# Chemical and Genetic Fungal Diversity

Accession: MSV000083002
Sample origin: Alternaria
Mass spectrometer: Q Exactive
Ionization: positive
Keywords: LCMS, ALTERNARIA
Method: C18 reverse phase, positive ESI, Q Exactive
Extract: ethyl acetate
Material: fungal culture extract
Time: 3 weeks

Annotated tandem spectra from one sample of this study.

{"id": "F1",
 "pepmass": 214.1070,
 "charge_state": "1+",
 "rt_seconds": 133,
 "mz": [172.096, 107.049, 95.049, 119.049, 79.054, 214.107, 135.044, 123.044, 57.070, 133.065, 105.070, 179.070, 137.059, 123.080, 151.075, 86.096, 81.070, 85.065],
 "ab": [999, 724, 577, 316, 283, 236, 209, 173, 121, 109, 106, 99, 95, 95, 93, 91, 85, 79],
 "annotation": ["C8H14NO3+ (loss of C2H2O)", "C7H7O+", "C6H7O+", "C8H7O+ (loss of C2H9NO3)", "C6H7+", "C10H16NO4+ precursor", "C8H7O2+ (loss of C2H9NO2)", "C7H7O2+ (loss of C3H9NO2)", "C4H9+", "C9H9O+ (loss of CH7NO3)", "C8H9+", "C10H11O3+ (loss of H2O + NH3)", "C8H9O2+ (loss of C2H7NO2)", "C8H11O+ (loss of C2H5NO3)", "C9H11O2+ (loss of CH5NO2)", "", "C6H9+", "C5H9O+"]}
ID: Composition C10H16NO4+; not identified further.

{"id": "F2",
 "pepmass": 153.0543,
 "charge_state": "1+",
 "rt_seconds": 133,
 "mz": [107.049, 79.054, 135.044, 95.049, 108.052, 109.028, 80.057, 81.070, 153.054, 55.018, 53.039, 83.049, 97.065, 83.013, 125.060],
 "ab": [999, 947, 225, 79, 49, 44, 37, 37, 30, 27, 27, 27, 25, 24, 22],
 "annotation": ["C7H7O+ (loss of CH2O2)", "C6H7+ (loss of C2H2O3)", "C8H7O2+ (loss of H2O)", "C6H7O+ (loss of C2H2O2)", "", "C6H5O2+ (loss of C2H4O)", "", "", "C8H9O3+ precursor", "", "", "", "", "", ""]}
ID: Composition C8H9O3+; not identified further.

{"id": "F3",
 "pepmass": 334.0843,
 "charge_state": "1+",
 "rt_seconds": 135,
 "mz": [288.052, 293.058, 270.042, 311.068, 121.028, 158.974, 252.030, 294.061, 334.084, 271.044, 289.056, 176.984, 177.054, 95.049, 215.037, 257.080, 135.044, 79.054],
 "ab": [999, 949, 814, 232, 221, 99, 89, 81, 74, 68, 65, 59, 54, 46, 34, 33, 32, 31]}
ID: Unassigned.

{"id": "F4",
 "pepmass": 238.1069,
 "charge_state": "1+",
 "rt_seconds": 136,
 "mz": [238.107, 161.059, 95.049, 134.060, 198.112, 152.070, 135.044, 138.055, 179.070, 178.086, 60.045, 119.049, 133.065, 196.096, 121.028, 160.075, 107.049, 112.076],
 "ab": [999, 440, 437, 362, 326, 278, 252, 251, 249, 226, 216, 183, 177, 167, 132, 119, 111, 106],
 "annotation": ["C12H16NO4+ precursor", "C10H9O2+ (loss of C2H7NO2)", "C6H7O+", "C8H8NO+", "", "C8H10NO2+ (loss of C4H6O2)", "C8H7O2+", "C7H8NO2+", "C10H11O3+ (loss of C2H5NO)", "C10H12NO2+ (loss of C2H4O2)", "C2H6NO+", "C8H7O+", "C9H9O+", "C10H14NO3+ (loss of C2H2O)", "C7H5O2+", "C10H10NO+ (loss of C2H6O3)", "C7H7O+", "C6H10NO+"]}
ID: Composition C12H16NO4+; not identified further.

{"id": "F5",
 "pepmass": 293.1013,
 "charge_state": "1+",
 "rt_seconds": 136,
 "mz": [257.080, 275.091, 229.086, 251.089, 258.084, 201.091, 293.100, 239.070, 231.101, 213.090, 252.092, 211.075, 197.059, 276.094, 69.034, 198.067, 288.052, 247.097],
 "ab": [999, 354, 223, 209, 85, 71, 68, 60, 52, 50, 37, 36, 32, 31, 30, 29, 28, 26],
 "annotation": ["C15H13O4+ (loss of 2 H2O)", "C15H15O5+ (loss of H2O)", "C14H13O3+ (loss of CH2O2 + H2O)", "", "", "C13H13O2+ (loss of C2H4O4)", "C15H17O6+ precursor", "C15H11O3+ (loss of 3 H2O)", "C14H15O3+ (loss of CH2O3)", "C14H13O2+ (loss of CH4O4)", "", "C14H11O2+ (loss of CH6O4)", "C13H9O2+ (loss of C2H8O4)", "", "C4H5O+", "", "", ""]}
ID: Level 3: C15H16O6 | [M+H]+ | Altenuene or isomer | COc1cc(O)c2c(c1)C1=CC(O)C(O)CC1(C)OC2=O

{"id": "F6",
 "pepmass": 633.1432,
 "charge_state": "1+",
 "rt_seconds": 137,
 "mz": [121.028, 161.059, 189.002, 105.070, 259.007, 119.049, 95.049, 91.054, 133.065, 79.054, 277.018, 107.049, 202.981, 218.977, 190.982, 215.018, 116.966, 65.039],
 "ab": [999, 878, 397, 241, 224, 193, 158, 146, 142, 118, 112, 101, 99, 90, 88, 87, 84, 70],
 "annotation": ["C7H5O2+", "C10H9O2+", "C6H5O7+", "C8H9+", "C9H7O9+", "C8H7O+", "C6H7O+", "C7H7+", "C9H9O+", "C6H7+", "C9H9O10+", "C7H7O+", "", "", "C5H3O8+", "C8H7O7+", "", "C5H5+"]}
ID: Best formula C29H28O16 as [M+H]+; not identified further.

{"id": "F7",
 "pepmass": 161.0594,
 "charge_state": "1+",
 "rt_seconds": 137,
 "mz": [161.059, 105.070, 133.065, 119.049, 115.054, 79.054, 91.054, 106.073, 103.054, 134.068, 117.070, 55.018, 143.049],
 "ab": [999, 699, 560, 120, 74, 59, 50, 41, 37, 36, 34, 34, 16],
 "annotation": ["C10H9O2+ precursor", "C8H9+ (loss of C2O2)", "C9H9O+ (loss of CO)", "C8H7O+ (loss of C2H2O)", "C9H7+ (loss of CH2O2)", "C6H7+ (loss of C4H2O2)", "C7H7+ (loss of C3H2O2)", "", "C8H7+ (loss of C2H2O2)", "", "C9H9+ (loss of CO2)", "C3H3O+", ""]}
ID: Composition C10H9O2+; not identified further.

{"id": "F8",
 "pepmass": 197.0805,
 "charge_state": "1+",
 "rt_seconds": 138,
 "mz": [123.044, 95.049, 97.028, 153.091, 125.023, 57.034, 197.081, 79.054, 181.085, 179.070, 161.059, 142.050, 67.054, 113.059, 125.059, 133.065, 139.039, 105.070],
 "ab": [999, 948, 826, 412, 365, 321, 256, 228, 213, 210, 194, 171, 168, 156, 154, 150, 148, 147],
 "annotation": ["C7H7O2+ (loss of C3H6O2)", "C6H7O+", "C5H5O2+", "C9H13O2+ (loss of CO2)", "C6H5O3+ (loss of C4H8O)", "C3H5O+", "C10H13O4+ precursor", "C6H7+", "", "C10H11O3+ (loss of H2O)", "C10H9O2+ (loss of 2 H2O)", "", "C5H7+", "C6H9O2+ (loss of C4H4O2)", "C7H9O2+ (loss of C3H4O2)", "C9H9O+ (loss of CH2O2 + H2O)", "C7H7O3+ (loss of C3H6O)", "C8H9+ (loss of C2H4O4)"]}
ID: Composition C10H13O4+; not identified further.

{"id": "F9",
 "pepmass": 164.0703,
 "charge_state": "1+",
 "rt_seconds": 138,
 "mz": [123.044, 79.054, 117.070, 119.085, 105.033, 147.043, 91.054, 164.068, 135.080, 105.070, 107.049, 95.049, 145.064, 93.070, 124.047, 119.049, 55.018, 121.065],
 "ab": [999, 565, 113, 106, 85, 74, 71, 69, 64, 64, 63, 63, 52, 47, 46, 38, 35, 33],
 "annotation": ["C7H7O2+ (loss of C2H3N)", "C6H7+ (loss of C3H3NO2)", "", "", "C7H5O+ (loss of C2H5NO)", "C9H7O2+ (loss of NH3)", "C7H7+ (loss of C2H3NO2)", "C9H10NO2+ precursor", "", "C8H9+ (loss of CHNO2)", "C7H7O+ (loss of C2H3NO)", "C6H7O+ (loss of C3H3NO)", "", "C7H9+ (loss of C2HNO2)", "", "", "", ""]}
ID: Composition C9H10NO2+; not identified further.

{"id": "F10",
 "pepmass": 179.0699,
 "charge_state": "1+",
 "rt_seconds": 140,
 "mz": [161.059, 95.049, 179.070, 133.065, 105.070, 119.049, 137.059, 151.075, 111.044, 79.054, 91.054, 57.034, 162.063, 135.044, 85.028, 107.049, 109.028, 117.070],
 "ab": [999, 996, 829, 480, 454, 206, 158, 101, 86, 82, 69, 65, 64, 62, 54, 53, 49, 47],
 "annotation": ["C10H9O2+ (loss of H2O)", "C6H7O+ (loss of C4H4O2)", "C10H11O3+ precursor", "C9H9O+ (loss of CH2O2)", "C8H9+ (loss of C2H2O3)", "C8H7O+ (loss of C2H4O2)", "C8H9O2+ (loss of C2H2O)", "C9H11O2+ (loss of CO)", "C6H7O2+ (loss of C4H4O)", "C6H7+", "C7H7+ (loss of C3H4O3)", "C3H5O+", "", "C8H7O2+ (loss of C2H4O)", "C4H5O2+ (loss of C6H6O)", "C7H7O+ (loss of C3H4O2)", "C6H5O2+ (loss of C4H6O)", "C9H9+ (loss of CH2O3)"]}
ID: Composition C10H11O3+; not identified further.

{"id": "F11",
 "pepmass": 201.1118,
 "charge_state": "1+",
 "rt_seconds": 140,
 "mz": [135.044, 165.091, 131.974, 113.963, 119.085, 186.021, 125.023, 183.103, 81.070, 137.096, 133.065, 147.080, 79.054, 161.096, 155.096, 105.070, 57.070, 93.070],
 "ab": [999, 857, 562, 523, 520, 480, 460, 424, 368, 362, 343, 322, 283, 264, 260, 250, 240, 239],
 "annotation": ["C8H7O2+ (loss of C2H10O2)", "C10H13O2+ (loss of 2 H2O)", "", "", "C9H11+ (loss of CH6O4)", "", "", "", "C6H9+", "C9H13O+ (loss of CH2O2 + H2O)", "C9H9O+ (loss of CH8O3)", "C10H11O+ (loss of 3 H2O)", "C6H7+", "", "", "C8H9+ (loss of C2H8O4)", "C4H9+", "C7H9+"]}
ID: Composition C10H17O4+; not identified further.

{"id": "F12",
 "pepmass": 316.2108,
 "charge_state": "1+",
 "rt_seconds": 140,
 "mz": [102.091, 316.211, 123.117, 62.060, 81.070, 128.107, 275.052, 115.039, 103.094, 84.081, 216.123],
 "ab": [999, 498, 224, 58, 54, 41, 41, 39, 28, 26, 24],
 "annotation": ["C5H12NO+", "C16H30NO5+ precursor", "C9H15+", "C2H8NO+", "C6H9+", "C7H14NO+", "", "", "", "", ""]}
ID: Likely formula C16H29NO5 ([M+H]+, ion C16H30NO5+).
Possible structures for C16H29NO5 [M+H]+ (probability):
COC(=O)CCC(=O)OCCN1C(C)(C)CC(O)CC1(C)C 0.11
CC1(C)CC(OC(=O)CCCC(=O)O)CC(C)(C)N1CCO (in silico) 0.03
COC(=O)CCC(=O)OC1CC(C)(C)N(CCO)C(C)(C)C1 (in silico) 0.03
something else 0.83

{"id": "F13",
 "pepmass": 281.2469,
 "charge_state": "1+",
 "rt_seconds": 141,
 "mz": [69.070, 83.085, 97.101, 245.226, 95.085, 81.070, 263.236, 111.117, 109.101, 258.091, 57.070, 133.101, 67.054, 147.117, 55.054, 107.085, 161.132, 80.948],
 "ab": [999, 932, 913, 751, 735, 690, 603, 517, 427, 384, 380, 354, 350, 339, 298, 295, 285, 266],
 "annotation": ["C5H9+", "C6H11+", "C7H13+", "C18H29+ (loss of 2 H2O)", "C7H11+", "C6H9+", "C18H31O+ (loss of H2O)", "C8H15+", "C8H13+", "", "C4H9+", "C10H13+", "C5H7+", "C11H15+", "C4H7+", "C8H11+", "", ""]}
ID: Composition C18H33O2+; not identified further.

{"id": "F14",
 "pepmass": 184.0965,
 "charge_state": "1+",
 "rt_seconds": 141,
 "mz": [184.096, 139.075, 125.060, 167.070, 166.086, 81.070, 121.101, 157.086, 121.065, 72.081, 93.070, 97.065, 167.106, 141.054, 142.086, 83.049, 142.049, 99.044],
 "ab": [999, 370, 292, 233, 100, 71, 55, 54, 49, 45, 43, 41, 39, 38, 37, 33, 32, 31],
 "annotation": ["C9H14NO3+ precursor", "C8H11O2+ (loss of CH3NO)", "C7H9O2+ (loss of C2H5NO)", "C9H11O3+ (loss of NH3)", "C9H12NO2+ (loss of H2O)", "C6H9+", "", "C8H13O3+ (loss of HCN)", "C8H9O+ (loss of CH5NO2)", "C4H10N+", "C7H9+ (loss of C2H5NO3)", "C6H9O+ (loss of C3H5NO2)", "", "C7H9O3+ (loss of C2H5N)", "C7H12NO2+ (loss of C2H2O)", "C5H7O+", "C6H8NO3+ (loss of C3H6)", "C5H7O2+ (loss of C4H7NO)"]}
ID: Likely formula C9H13NO3 ([M+H]+, ion C9H14NO3+).
Possible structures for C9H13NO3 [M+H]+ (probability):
3-Aipta, CC(=O)C1=C(O)C(C(C)C)NC1=O 0.20
something else 0.80

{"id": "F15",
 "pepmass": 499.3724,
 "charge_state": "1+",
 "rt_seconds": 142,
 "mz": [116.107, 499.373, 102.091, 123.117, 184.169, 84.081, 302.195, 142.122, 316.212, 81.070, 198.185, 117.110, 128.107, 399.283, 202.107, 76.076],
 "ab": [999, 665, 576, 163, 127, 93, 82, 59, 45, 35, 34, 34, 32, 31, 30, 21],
 "annotation": ["C6H14NO+", "C27H51N2O6+ precursor", "C5H12NO+", "C9H15+", "C11H22NO+", "C5H10N+", "C15H28NO5+", "C8H16NO+", "C16H30NO5+", "", "", "", "", "", "", ""]}
ID: Likely formula C27H50N2O6 ([M+H]+, ion C27H51N2O6+).

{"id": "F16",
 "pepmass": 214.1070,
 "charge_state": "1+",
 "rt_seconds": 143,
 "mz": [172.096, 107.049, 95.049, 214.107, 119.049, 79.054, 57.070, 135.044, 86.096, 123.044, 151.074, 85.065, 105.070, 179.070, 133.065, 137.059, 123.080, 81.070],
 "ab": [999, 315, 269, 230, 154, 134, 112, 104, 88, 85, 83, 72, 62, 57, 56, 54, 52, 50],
 "annotation": ["C8H14NO3+ (loss of C2H2O)", "C7H7O+", "C6H7O+", "C10H16NO4+ precursor", "C8H7O+ (loss of C2H9NO3)", "C6H7+", "C4H9+", "C8H7O2+ (loss of C2H9NO2)", "", "C7H7O2+ (loss of C3H9NO2)", "", "C5H9O+", "C8H9+", "C10H11O3+ (loss of H2O + NH3)", "C9H9O+ (loss of CH7NO3)", "C8H9O2+ (loss of C2H7NO2)", "C8H11O+ (loss of C2H5NO3)", "C6H9+"]}
ID: Composition C10H16NO4+; not identified further.

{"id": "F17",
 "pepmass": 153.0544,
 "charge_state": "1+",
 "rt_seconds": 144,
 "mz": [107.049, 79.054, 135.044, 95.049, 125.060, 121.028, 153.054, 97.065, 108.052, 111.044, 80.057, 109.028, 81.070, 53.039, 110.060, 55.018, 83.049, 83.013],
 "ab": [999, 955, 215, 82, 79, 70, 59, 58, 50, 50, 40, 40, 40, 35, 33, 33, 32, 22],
 "annotation": ["C7H7O+ (loss of CH2O2)", "C6H7+ (loss of C2H2O3)", "C8H7O2+ (loss of H2O)", "C6H7O+ (loss of C2H2O2)", "C7H9O2+ (loss of CO)", "C7H5O2+ (loss of CH4O)", "C8H9O3+ precursor", "C6H9O+ (loss of C2O2)", "", "C6H7O2+ (loss of C2H2O)", "", "", "", "", "", "", "", ""]}
ID: Composition C8H9O3+; not identified further. Possibly formed in the source.

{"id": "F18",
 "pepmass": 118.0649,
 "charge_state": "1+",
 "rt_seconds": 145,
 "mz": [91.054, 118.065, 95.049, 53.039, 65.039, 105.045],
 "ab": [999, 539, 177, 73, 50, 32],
 "annotation": ["C7H7+ (loss of HCN)", "C8H8N+ precursor", "", "C4H5+ (loss of C4H3N)", "C5H5+ (loss of C3H3N)", ""]}
ID: Composition C8H8N+; not identified further.

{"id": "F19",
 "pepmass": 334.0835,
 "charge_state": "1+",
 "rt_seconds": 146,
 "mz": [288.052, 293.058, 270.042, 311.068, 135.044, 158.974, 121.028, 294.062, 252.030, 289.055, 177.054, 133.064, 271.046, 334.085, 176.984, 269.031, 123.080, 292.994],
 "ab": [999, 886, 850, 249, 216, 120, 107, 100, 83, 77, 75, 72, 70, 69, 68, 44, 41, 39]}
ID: Unassigned.

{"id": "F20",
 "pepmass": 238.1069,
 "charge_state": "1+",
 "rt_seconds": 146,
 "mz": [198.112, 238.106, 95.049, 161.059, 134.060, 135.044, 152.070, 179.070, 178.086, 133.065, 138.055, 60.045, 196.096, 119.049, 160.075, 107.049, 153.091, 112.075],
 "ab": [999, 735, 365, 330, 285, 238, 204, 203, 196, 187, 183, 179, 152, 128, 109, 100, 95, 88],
 "annotation": ["", "C12H16NO4+ precursor", "C6H7O+", "C10H9O2+ (loss of C2H7NO2)", "C8H8NO+", "C8H7O2+", "C8H10NO2+ (loss of C4H6O2)", "C10H11O3+ (loss of C2H5NO)", "C10H12NO2+ (loss of C2H4O2)", "C9H9O+", "C7H8NO2+", "C2H6NO+", "C10H14NO3+ (loss of C2H2O)", "C8H7O+", "C10H10NO+ (loss of C2H6O3)", "C7H7O+", "C9H13O2+ (loss of C3H3NO2)", "C6H10NO+"]}
ID: Composition C12H16NO4+; not identified further.

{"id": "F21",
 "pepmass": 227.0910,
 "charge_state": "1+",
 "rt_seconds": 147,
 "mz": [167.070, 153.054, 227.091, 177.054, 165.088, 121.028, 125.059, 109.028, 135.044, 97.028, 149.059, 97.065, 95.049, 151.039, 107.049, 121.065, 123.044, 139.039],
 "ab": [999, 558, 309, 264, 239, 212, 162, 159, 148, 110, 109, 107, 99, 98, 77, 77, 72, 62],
 "annotation": ["C9H11O3+ (loss of C2H4O2)", "C8H9O3+ (loss of C3H6O2)", "C11H15O5+ precursor", "C10H9O3+ (loss of CH6O2)", "", "C7H5O2+", "C7H9O2+", "C6H5O2+", "C8H7O2+ (loss of C3H8O3)", "C5H5O2+", "C9H9O2+ (loss of C2H6O3)", "C6H9O+", "C6H7O+", "C8H7O3+ (loss of C3H8O2)", "C7H7O+", "C8H9O+", "C7H7O2+", "C7H7O3+ (loss of C4H8O2)"]}
ID: Likely formula C11H14O5 ([M+H]+, ion C11H15O5+).
Possible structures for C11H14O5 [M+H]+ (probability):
Sarracenin, COC(=O)C1=COC2OC3CC1C2C(C)O3 0.18
COC(=O)C1=COC(C)C2COC(=O)CC12 0.06
COC(=O)C1=COC2OC3OC(C)CC2C13 0.04
something else 0.72

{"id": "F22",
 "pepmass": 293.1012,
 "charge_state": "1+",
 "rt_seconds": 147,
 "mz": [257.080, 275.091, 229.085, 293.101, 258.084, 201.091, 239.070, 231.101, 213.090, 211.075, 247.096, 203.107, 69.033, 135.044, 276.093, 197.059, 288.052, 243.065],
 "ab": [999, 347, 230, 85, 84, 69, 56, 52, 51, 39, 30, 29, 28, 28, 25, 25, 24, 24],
 "annotation": ["C15H13O4+ (loss of 2 H2O)", "C15H15O5+ (loss of H2O)", "C14H13O3+ (loss of CH2O2 + H2O)", "C15H17O6+ precursor", "", "C13H13O2+ (loss of C2H4O4)", "C15H11O3+ (loss of 3 H2O)", "C14H15O3+ (loss of CH2O3)", "C14H13O2+ (loss of CH4O4)", "C14H11O2+ (loss of CH6O4)", "", "C13H15O2+ (loss of C2H2O4)", "C4H5O+", "", "", "C13H9O2+ (loss of C2H8O4)", "", ""]}
ID: Formula C15H16O6, ion [M+H]+. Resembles Altenuene (COc1cc(O)c2c(c1)C1=CC(O)C(O)CC1(C)OC2=O) but not peak for peak; possibly an isomer.

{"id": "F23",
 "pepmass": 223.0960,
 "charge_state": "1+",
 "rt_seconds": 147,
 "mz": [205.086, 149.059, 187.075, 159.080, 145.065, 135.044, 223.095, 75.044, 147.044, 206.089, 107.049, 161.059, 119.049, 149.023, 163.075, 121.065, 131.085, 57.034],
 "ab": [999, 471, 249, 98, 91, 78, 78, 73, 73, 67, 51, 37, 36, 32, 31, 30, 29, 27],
 "annotation": ["C12H13O3+ (loss of H2O)", "C9H9O2+ (loss of C3H6O2)", "C12H11O2+ (loss of 2 H2O)", "C11H11O+ (loss of CH2O2 + H2O)", "C10H9O+ (loss of C2H6O3)", "C8H7O2+ (loss of C4H8O2)", "C12H15O4+ precursor", "C3H7O2+", "C9H7O2+ (loss of C3H8O2)", "", "C7H7O+", "", "", "", "", "", "", ""]}
ID: Likely formula C12H14O4 ([M+H]+, ion C12H15O4+).

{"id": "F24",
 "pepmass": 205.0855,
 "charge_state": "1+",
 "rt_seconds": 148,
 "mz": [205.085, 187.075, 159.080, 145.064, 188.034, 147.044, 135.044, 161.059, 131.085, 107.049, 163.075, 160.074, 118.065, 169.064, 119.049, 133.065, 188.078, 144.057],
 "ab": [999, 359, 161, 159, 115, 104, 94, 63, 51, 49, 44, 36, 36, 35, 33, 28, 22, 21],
 "annotation": ["C12H13O3+ precursor", "C12H11O2+ (loss of H2O)", "C11H11O+ (loss of CH2O2)", "C10H9O+ (loss of C2H4O2)", "", "C9H7O2+ (loss of C3H6O)", "C8H7O2+ (loss of C4H6O)", "C10H9O2+ (loss of C2H4O)", "C10H11+ (loss of C2H2O3)", "C7H7O+ (loss of C5H6O2)", "C10H11O2+ (loss of C2H2O)", "", "", "C12H9O+ (loss of 2 H2O)", "C8H7O+ (loss of C4H6O2)", "C9H9O+ (loss of C3H4O2)", "", ""]}
ID: Composition C12H13O3+; not identified further.

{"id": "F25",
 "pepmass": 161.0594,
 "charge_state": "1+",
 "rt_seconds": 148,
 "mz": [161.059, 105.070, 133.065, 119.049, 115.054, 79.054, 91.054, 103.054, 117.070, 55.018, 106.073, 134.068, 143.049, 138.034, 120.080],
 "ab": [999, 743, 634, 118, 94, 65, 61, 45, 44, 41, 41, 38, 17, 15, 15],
 "annotation": ["C10H9O2+ precursor", "C8H9+ (loss of C2O2)", "C9H9O+ (loss of CO)", "C8H7O+ (loss of C2H2O)", "C9H7+ (loss of CH2O2)", "C6H7+ (loss of C4H2O2)", "C7H7+ (loss of C3H2O2)", "C8H7+ (loss of C2H2O2)", "C9H9+ (loss of CO2)", "C3H3O+", "", "", "", "", ""]}
ID: Composition C10H9O2+; not identified further.

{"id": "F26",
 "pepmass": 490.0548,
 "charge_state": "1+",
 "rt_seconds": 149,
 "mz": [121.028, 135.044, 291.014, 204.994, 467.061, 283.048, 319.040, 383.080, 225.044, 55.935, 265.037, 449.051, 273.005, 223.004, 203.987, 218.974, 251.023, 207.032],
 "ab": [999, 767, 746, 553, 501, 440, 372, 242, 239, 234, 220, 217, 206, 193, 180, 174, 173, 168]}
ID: Unknown.

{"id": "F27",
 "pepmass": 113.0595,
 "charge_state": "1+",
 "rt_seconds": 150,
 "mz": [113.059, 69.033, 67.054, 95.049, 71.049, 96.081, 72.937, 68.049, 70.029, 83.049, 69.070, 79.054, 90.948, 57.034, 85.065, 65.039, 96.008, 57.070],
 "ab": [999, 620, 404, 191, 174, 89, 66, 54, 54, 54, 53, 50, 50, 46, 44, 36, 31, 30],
 "annotation": ["C6H9O2+ precursor", "C4H5O+ (loss of C2H4O)", "C5H7+ (loss of CH2O2)", "C6H7O+ (loss of H2O)", "C4H7O+ (loss of C2H2O)", "", "", "", "", "C5H7O+ (loss of CH2O)", "C5H9+ (loss of CO2)", "", "", "C3H5O+ (loss of C3H4O)", "C5H9O+ (loss of CO)", "C5H5+ (loss of CH4O2)", "", "C4H9+ (loss of C2O2)"]}
ID: Composition C6H9O2+; not identified further.
Possible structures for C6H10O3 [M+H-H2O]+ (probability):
(Hydroxyethyl)methacrylate, C=C(C)C(=O)OCCO 0.14
something else 0.86

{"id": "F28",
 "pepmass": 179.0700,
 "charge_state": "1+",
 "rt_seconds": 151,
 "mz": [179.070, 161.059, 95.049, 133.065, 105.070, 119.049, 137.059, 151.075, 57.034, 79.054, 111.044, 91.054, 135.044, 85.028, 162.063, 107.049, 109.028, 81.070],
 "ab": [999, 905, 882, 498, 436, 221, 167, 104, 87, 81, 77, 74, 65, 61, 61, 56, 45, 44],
 "annotation": ["C10H11O3+ precursor", "C10H9O2+ (loss of H2O)", "C6H7O+ (loss of C4H4O2)", "C9H9O+ (loss of CH2O2)", "C8H9+ (loss of C2H2O3)", "C8H7O+ (loss of C2H4O2)", "C8H9O2+ (loss of C2H2O)", "C9H11O2+ (loss of CO)", "C3H5O+", "C6H7+", "C6H7O2+ (loss of C4H4O)", "C7H7+ (loss of C3H4O3)", "C8H7O2+ (loss of C2H4O)", "C4H5O2+ (loss of C6H6O)", "", "C7H7O+ (loss of C3H4O2)", "C6H5O2+ (loss of C4H6O)", "C6H9+ (loss of C4H2O3)"]}
ID: Composition C10H11O3+; not identified further.

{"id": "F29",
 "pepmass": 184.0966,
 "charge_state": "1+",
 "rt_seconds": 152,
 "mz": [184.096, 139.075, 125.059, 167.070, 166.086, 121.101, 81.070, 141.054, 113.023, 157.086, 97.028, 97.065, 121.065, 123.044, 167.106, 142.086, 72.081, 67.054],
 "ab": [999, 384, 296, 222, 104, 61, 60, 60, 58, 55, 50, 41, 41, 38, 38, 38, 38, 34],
 "annotation": ["C9H14NO3+ precursor", "C8H11O2+ (loss of CH3NO)", "C7H9O2+ (loss of C2H5NO)", "C9H11O3+ (loss of NH3)", "C9H12NO2+ (loss of H2O)", "", "C6H9+", "C7H9O3+ (loss of C2H5N)", "C5H5O3+ (loss of C4H9N)", "C8H13O3+ (loss of HCN)", "C5H5O2+ (loss of C4H9NO)", "C6H9O+ (loss of C3H5NO2)", "C8H9O+ (loss of CH5NO2)", "C7H7O2+ (loss of C2H7NO)", "", "C7H12NO2+ (loss of C2H2O)", "C4H10N+", "C5H7+"]}
ID: Likely formula C9H13NO3 ([M+H]+, ion C9H14NO3+).
Possible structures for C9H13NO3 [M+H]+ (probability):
3-Aipta, CC(=O)C1=C(O)C(C(C)C)NC1=O 0.20
something else 0.80
